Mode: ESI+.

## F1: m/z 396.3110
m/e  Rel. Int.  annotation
67.055  4  C5H7+
71.086  5  C5H11+
80.948  7
81.070  6  C6H9+
82.049  3
119.086  4
125.060  4
137.060  100  C8H9O2+
153.055  4
163.075  4
177.091  8  C11H13O2+
241.080  4
347.258  86  C22H35O3+ (CH7NO lost)
348.262  9
353.203  4
371.404  3
381.200  14
Interpretation: Ion formula C23H42NO4+; adduct and structure open. Confidence 0.96. Energy setting: 27.5.
Ranked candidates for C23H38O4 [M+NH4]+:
- CCCCCCCCCCCC(O)CC(=O)CCc1ccc(O)c(OC)c1 (18%)
- 5-ethoxy-1-(4-hydroxy-3-methoxyphenyl)tetradecan-3-one, CCCCCCCCCC(CC(=O)CCc1ccc(O)c(OC)c1)OCC (10%)
- none of these (72%)

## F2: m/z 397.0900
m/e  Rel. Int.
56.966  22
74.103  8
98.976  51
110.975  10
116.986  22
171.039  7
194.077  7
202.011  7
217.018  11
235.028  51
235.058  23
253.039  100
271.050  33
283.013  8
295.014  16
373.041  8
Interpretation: Not annotated. Energy setting: 27.5.

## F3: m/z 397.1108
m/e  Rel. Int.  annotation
69.034  1  C4H5O+
85.029  2  C4H5O2+
97.029  1  C5H5O2+
109.029  1  C6H5O2+
127.039  1  C6H7O3+
132.045  2
149.021  12  C6H6NaO3+
185.042  1  C6H10NaO5+
212.072  2
227.052  1  C8H12NaO6+
235.060  1  C12H11O5+
271.042  3  C9H12NaO8+
303.839  1
311.073  5  C12H16NaO8+ (C4H6O2 lost)
353.084  14  C14H18NaO9+ (C2H4O lost)
397.111  100  precursor
Interpretation: C16H22NaO10+; most likely C16H22O10 as [M+Na]+. No structure assigned. Confidence 0.97. Energy setting: 27.5.
Ranked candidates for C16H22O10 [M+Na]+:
- Cc1occc(=O)c1OC1OC(COC(=O)CC(C)O)C(O)C(O)C1O (in silico) (20%)
- none of these (80%)

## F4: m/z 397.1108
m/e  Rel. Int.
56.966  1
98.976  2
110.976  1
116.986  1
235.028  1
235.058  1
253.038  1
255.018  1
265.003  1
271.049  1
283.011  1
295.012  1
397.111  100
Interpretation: No annotation. Energy setting: 27.5.

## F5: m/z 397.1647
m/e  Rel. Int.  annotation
91.055  10  C7H7+
119.050  6  C8H7O+
122.037  5
129.070  6  C10H9+
137.060  83  C8H9O2+
149.060  5  C9H9O2+
151.075  11  C9H11O2+
155.085  6  C12H11+
159.081  6  C11H11O+
161.060  14  C10H9O2+
161.096  5  C11H13O+
182.072  7
185.096  10  C13H13O+
187.076  6  C12H11O2+
191.070  6  C11H11O3+
197.096  9  C14H13O+
198.067  16  C13H10O2+•
199.075  9  C13H11O2+
213.091  22  C14H13O2+
215.106  7  C14H15O2+
225.091  11  C15H13O2+
243.102  18  C15H15O3+
255.102  6  C16H15O3+
261.091  5  C18H13O2+
273.112  54  C16H17O4+
277.086  5  C18H13O3+
291.101  6
303.102  6  C20H15O3+ (C3H10O3 lost)
307.096  10  C19H15O4+ (C4H10O2 lost)
308.103  5
321.112  6  C20H17O4+ (C3H8O2 lost)
335.128  8  C21H19O4+ (C2H6O2 lost)
351.123  12  C21H19O5+ (C2H6O lost)
354.146  17  C21H22O5+•
379.154  12  C23H23O5+ (H2O lost)
397.165  100  precursor
Interpretation: Ion formula C23H25O6+; adduct and structure open. Confidence 0.98. Energy setting: 27.5.

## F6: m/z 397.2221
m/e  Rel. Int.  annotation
55.055  4  C4H7+
67.055  6  C5H7+
69.034  6  C4H5O+
69.071  7  C5H9+
79.055  4  C6H7+
81.071  17  C6H9+
83.086  4  C6H11+
85.029  8  C4H5O2+
91.055  6  C7H7+
93.070  9  C7H9+
95.086  11  C7H11+
97.065  4  C6H9O+
105.070  19  C8H9+
107.086  15  C8H11+
109.065  15  C7H9O+
109.101  16  C8H13+
119.086  17  C9H11+
121.065  12  C8H9O+
121.101  17  C9H13+
133.101  29  C10H13+
135.080  30  C9H11O+
143.086  7  C11H11+
146.072  7
147.081  10  C10H11O+
147.117  7  C11H15+
151.112  9  C10H15O+
157.101  9  C12H13+
159.117  5  C12H15+
161.096  100  C11H13O+
162.100  4
175.112  19  C12H15O+
189.164  22  C14H21+
199.148  8  C15H19+
217.159  75  C15H21O+
218.162  5
235.169  55  C15H23O2+
Interpretation: C21H33O7+; most likely C21H32O7 as [M+H]+. No structure assigned. Confidence 0.93. Energy setting: 27.5.

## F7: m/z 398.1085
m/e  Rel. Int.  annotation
53.040  3
69.034  8  C4H5O+
69.071  2
81.034  6  C5H5O+
85.029  17  C4H5O2+
87.008  8  C3H3O3+
97.029  11  C5H5O2+
99.045  4
104.050  4
105.019  8  C3H5O4+
109.029  10  C6H5O2+
115.076  2
127.039  15  C6H7O3+
132.045  100  C8H6NO+
133.048  3
145.050  4  C6H9O4+
150.055  10  C8H8NO2+
213.039  2
231.051  2
356.066  3
Interpretation: C17H20NO10+; most likely C17H19NO10 as [M+H]+. No structure assigned. Likely class: Organooxygen compounds. Confidence 0.97. Energy setting: 27.5.
Ranked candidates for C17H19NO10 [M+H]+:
- O=C(O)CC(=O)OCC1OC(OC2C(O)=Nc3ccccc32)C(O)C(O)C1O (in silico) (18%)
- none of these (82%)

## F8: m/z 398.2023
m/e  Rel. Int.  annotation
67.055  5  C5H7+
85.029  4  C4H5O2+
91.055  10  C7H7+
93.070  7  C7H9+
95.086  12  C7H11+
101.024  6  C4H5O3+
109.102  8  C8H13+
119.086  37  C9H11+
137.096  42  C9H13O+
147.081  4
155.107  4  C9H15O2+
165.091  7  C10H13O2+
183.102  6  C10H15O3+
201.112  100  C10H17O4+
202.116  5
219.123  16  C10H19O5+
Interpretation: Ion formula C16H32NO10+; adduct and structure open. Likely class: Fatty Acyls. Confidence 1.00. Energy setting: 27.5.

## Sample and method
Species named by the depositors: Ardisia japonica
Acquired on: Q Exactive
Study: Reference metabolome of Ardisia japonica, several tissues, redundant spectra removed
